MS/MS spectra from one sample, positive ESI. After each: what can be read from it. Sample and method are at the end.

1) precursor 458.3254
MINOR [0-20%]: 153.0910 [C9H13O2+] 109.1015 [C8H13+] 107.0859 [C8H11+] 100.1122 [C6H14N+] 95.0857 [C7H11+] 83.0859 [C6H11+] 81.0703 [C6H9+] | MAJOR [20-100%]: 458.3287 [C28H44NO4+ precursor] 154.1227 [C9H16NO+] 112.1122 [C7H14N+]
Result: Composition C28H44NO4+; not identified further. RT = 10.5 min

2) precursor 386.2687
MINOR [0-20%]: 350.2481 [C24H32NO+ (loss of 2 H2O)] 176.0915 161.0963 [C11H13O+] 116.0705 [C5H10NO2+] 112.1121 [C7H14N+] | MAJOR [20-100%]: 368.2587 [C24H34NO2+ (loss of H2O)] 208.1697 [C13H22NO+] 196.1696 [C12H22NO+] 144.0656 [C6H10NO3+] 138.1278 [C9H16N+]
Result: Composition C24H36NO3+; not identified further. RT = 11.0 min

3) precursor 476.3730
MINOR [0-20%]: 423.3258 [C29H43O2+ (loss of 2 H2O + NH3)] 327.2684 [C23H35O+] 97.1011 [C7H13+] 81.0700 [C6H9+] | MAJOR [20-100%]: 459.3471 [C29H47O4+ (loss of NH3)] 441.3364 [C29H45O3+ (loss of H2O + NH3)] 413.3414 [C28H45O2+ (loss of CH5NO2)] 171.1166 [C13H15+] 153.0909 [C9H13O2+] 83.0856 [C6H11+]
Result: Composition C29H50NO4+; not identified further. RT = 11.4 min

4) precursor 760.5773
MINOR [0-20%]: 285.2785 [C18H37O2+] 177.1123 [C8H17O4+] 130.0862 117.0910 [C6H13O2+] 97.1012 [C7H13+] 87.0442 [C4H7O2+] 85.1013 [C6H13+] 83.0857 [C6H11+] | MAJOR [20-100%]: 133.0859 [C6H13O3+] 89.0598 [C4H9O2+]
Result: C38H82NO13+; most likely C38H78O13 as [M+NH4]+. No structure assigned. Likely class: Organooxygen compounds. RT = 11.3 min.
Structure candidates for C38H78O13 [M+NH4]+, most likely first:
  CCCCCCCCCCCCCCOCCOCCOCCOCCOCCOCCOCCOCCOCCOCCOCCOCCO, p=48%
  none of these, p=52%

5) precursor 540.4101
MINOR [0-20%]: 540.4105 [C27H58NO9+ precursor] 495.3890 [C26H55O8+ (loss of CH3NO)] 327.2012 [C14H31O8+] 257.2469 [C16H33O2+] 117.0910 [C6H13O2+] 97.1013 [C7H13+] | MAJOR [20-100%]: 177.1123 [C8H17O4+] 133.0859 [C6H13O3+] 89.0598 [C4H9O2+] 85.1013 [C6H13+]
Result: C27H58NO9+; most likely C27H54O9 as [M+NH4]+. No structure assigned. RT = 11.1 min

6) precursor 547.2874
MINOR [0-20%]: 248.2086 165.0912 [C10H13O2+] 144.0657 | MAJOR [20-100%]: 547.2892 [C28H44NaO9+ precursor] 530.3783 292.2356 133.0860 [C6H13O3+] 121.0647 [C8H9O+] 89.0598 [C4H9O2+] 85.1013 [C6H13+]
Result: Composition C28H44NaO9+; not identified further. Another ion of the same compound would help confirm this. RT = 10.7 min

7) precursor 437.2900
MINOR [0-20%]: 289.2167 [C19H29O2+] 113.0597 [C6H9O2+] 109.1013 [C8H13+] | MAJOR [20-100%]: 307.2270 [C19H31O3+] 251.2009 [C16H27O2+] 181.1223 [C11H17O2+] 153.0910 [C9H13O2+] 125.0961 [C8H13O+] 111.0441 [C6H7O2+] 97.1012 [C7H13+]
Result: Composition C25H41O6+; not identified further. RT = 10.6 min

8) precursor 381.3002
MAJOR [20-100%]: 315.2683 [C22H35O+ (loss of CH6O3)] 145.1010 [C11H13+] 131.0856 [C10H11+] 119.0856 [C9H11+] 109.1013 [C8H13+] 107.0856 [C8H11+] 105.0700 [C8H9+] 95.0856 [C7H11+] 93.0699 [C7H9+] 81.0700 [C6H9+]
Result: Tentative composition C23H41O4+. RT = 10.5 min

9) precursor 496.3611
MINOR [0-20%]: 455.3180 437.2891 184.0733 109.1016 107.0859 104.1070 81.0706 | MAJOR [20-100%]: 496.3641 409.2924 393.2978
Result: Unknown. RT = 10.7 min

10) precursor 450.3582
MINOR [0-20%]: 414.3385 194.1546 [C12H20NO+] 133.1010 [C10H13+] 121.1011 [C9H13+] 109.1010 [C8H13+] 107.0857 [C8H11+] 95.0859 [C7H11+] | MAJOR [20-100%]: 450.3582 [C27H48NO4+ precursor] 432.3483 [C27H46NO3+ (loss of H2O)] 266.2118 [C16H28NO2+]
Result: Tentative composition C27H48NO4+. Another ion of the same compound would help confirm this. RT = 10.5 min

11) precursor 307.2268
MINOR [0-20%]: 165.1275 [C11H17O+] 107.0857 [C8H11+] 97.1012 [C7H13+] 95.0857 [C7H11+] | MAJOR [20-100%]: 307.2276 [C19H31O3+ precursor] 289.2162 [C19H29O2+ (loss of H2O)] 251.1642 153.0910 125.0962 [C8H13O+] 109.0649 [C7H9O+]
Result: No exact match. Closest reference: FA 18:3;O2 ([M+H-H2O]+ 293.2111), shifted by +14.0157 (+CH2). 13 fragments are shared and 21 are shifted. Ion formula C19H31O3+. The formula is firmer than the structure. RT = 10.8 min

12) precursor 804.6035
MINOR [0-20%]: 776.2691 463.6530 177.1122 [C8H17O4+] 131.0709 [C6H11O3+] 117.0909 [C6H13O2+] 95.0856 [C7H11+] 87.0442 [C4H7O2+] | MAJOR [20-100%]: 133.0859 [C6H13O3+] 89.0598 [C4H9O2+] 85.1014 [C6H13+]
Result: C40H86NO14+; most likely C40H82O14 as [M+NH4]+. No structure assigned. RT = 11.3 min.
Structure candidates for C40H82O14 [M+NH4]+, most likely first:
  CCCCCCCCCCCCCCOCCOCCOCCOCCOCCOCCOCCOCCOCCOCCOCCOCCOCCO, p=49%
  none of these, p=51%

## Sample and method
Source given for the study: environmental samples
Mass spectrometer: Q Exactive
Material: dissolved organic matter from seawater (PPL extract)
Extract: solid phase extraction (PPL), methanol
Method: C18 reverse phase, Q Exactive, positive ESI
Title: Lab ETNP 2017 and 2018
Keywords: DOM, marine metabolomes
Repository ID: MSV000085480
